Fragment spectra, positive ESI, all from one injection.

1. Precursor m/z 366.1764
87.0442   10 = C4H7O2+
101.0234   4 = C4H5O3+
111.0077   4 = C5H3O3+
119.0340   4
129.0183   100 = C5H5O4+
139.0027   4
143.0340   54 = C6H7O4+
157.0133   4
171.0289   7 = C7H7O5+ loss of C8H21NO4
185.0810   92 = C9H13O4+ loss of C6H15NO5
203.0914   9 = C9H15O5+ loss of C6H13NO4
217.1073   32 = C10H17O5+ loss of C5H11NO4
263.1125   4
285.1488   3
303.1595   4
331.1541   7
331.1907   3
349.1645   8
Annotation: Ion C15H28NO9+, likely [M+NH4]+ of C15H24O9; structure open. Likely class: Carboxylic acids and derivatives. (p = 0.98). Eluted at 414 s.

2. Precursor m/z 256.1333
91.0543   27 = C7H7+ benzyl/tropylium
95.0492   4 = C6H7O+ loss of C10H11NO
105.0336   100 = C7H5O+ benzoyl
115.0544   1 = C9H7+ loss of C7H11NO2
117.0699   55 = C9H9+ loss of C7H9NO2
122.0601   4 = C7H8NO+ from *NC(=O)c1ccccc1
123.1168   1
134.0965   27 = C9H12N+ loss of C7H6O2
238.1229   16 = C16H16NO+ loss of H2O
239.1068   6 = C16H15O2+ loss of NH3
239.1284   1
256.1334   22 = precursor
Annotation: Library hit: N-Benzoyl-L-phenylalaninol; C16H17NO2; [M+H]+; O=C(NC(CO)Cc1ccccc1)c1ccccc1. Compound class: Benzene and substituted derivatives. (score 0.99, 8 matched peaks). Eluted at 416 s.

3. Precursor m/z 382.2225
99.0442   28 = C5H7O2+
107.0857   20 = C8H11+
171.1169   21 = C13H15+
195.1017   23 = C11H15O3+ loss of C9H17NO3
273.1490   22 = C17H21O3+ loss of C3H11NO3
283.1696   35 = C19H23O2+ loss of CH9NO4
287.1647   24 = C18H23O3+ loss of C2H9NO3
301.1439   43 = C18H21O4+ loss of C2H11NO2
301.1803   50 = C19H25O3+ loss of CH7NO3
311.1646   26 = C20H23O3+ loss of H9NO3
319.1544   54 = C18H23O5+ loss of C2H9NO
319.1910   26 = C19H27O4+ loss of CH5NO2
329.1383   32
329.1754   69 = C20H25O4+ loss of 2 H2O + NH3
347.1486   69
347.1862   100 = C20H27O5+ loss of H2O + NH3
365.1593   82
365.1975   53
Annotation: Ion C20H32NO6+, likely [M+NH4]+ of C20H28O6; structure open. (p = 0.95). Eluted at 414 s.

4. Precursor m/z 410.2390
111.0077   5 = C5H3O3+
129.0183   100 = C5H5O4+
139.0027   8
147.0290   6 = C5H7O5+
157.0134   23 = C6H5O5+
183.0654   27 = C9H11O4+
185.0810   73 = C9H13O4+
201.0759   5 = C9H13O5+
203.0912   17 = C9H15O5+
211.0603   8 = C10H11O5+ loss of C8H25NO4
257.1375   17
303.1439   18
329.1754   9
347.1861   6
357.1956   26
375.2000   30
393.1527   6
393.1923   10
Annotation: Ion C18H36NO9+, likely [M+NH4]+ of C18H32O9; structure open. (p = 0.98). Eluted at 415 s.

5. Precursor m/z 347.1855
107.0857   31 = C8H11+
119.0856   31 = C9H11+
145.1013   28 = C11H13+
157.1015   55 = C12H13+ loss of C8H14O5
158.1048   75
159.1170   30 = C12H15+ loss of C8H12O5
173.1328   30 = C13H17+ loss of C7H10O5
201.1278   28 = C14H17O+ loss of C6H10O4
227.1179   54
229.1226   31 = C15H17O2+ loss of C5H10O3
232.1421   30
255.1126   51
269.1543   30 = C18H21O2+ loss of C2H6O3
283.1697   57 = C19H23O2+ loss of CH2O2 + H2O
301.1526   41
311.1647   49 = C20H23O3+ loss of 2 H2O
329.1752   83 = C20H25O4+ loss of H2O
347.1851   100 = precursor
Annotation: Ion formula C20H27O5+; adduct and structure open. (p = 0.93). Eluted at 413 s.

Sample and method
Source given for the study: environmental samples
Mass spectrometer: Q Exactive
Study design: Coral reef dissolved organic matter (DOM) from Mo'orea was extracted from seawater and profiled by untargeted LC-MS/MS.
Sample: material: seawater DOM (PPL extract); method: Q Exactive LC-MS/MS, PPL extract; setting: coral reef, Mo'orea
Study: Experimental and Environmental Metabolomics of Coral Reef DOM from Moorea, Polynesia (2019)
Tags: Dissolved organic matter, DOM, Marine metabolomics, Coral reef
